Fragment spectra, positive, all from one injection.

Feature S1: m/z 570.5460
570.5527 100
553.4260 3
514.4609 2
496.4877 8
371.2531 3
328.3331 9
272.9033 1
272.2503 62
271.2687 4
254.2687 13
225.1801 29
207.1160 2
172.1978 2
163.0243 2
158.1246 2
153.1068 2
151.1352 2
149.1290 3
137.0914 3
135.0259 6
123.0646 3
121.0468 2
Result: Not annotated. RT 960 s.

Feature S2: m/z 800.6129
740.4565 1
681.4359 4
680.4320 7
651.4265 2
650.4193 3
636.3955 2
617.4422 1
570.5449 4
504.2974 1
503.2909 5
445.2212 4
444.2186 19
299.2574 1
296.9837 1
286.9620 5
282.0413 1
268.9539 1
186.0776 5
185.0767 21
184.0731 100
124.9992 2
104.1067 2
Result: Precursor ion composition C45H87NO8P+; no structure assigned. RT 971 s.

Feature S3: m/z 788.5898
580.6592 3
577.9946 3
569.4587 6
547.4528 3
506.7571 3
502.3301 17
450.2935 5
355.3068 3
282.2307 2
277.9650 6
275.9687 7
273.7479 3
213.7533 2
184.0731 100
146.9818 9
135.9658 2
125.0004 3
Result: Not annotated. RT 1003 s.

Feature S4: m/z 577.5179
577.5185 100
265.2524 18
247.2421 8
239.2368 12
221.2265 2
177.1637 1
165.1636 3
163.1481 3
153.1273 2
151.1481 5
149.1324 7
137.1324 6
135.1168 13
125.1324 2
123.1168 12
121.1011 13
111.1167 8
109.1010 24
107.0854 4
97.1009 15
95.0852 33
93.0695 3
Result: Composition C37H69O4+; not identified further. Class: Glycerolipids. Confidence 1.00. RT 1009 s.

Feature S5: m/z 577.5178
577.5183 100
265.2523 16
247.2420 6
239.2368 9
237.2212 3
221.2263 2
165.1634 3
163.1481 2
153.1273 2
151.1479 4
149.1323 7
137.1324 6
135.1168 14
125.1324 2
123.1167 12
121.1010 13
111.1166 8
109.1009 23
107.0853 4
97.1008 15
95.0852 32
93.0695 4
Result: Fragment formulas: 109.1009 C8H13+, 95.0852 C7H11+. Composition C37H69O4+; not identified further. Class: Glycerolipids. Confidence 1.00. RT 1020 s.

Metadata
Organism or sample type: Homo sapiens
MS platform: LTQ Velos ETD
Study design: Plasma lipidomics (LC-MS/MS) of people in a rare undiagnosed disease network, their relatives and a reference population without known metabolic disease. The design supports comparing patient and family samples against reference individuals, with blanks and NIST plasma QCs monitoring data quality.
Method: LC-MS/MS lipidomics positive mode
Material: blood plasma
Clinical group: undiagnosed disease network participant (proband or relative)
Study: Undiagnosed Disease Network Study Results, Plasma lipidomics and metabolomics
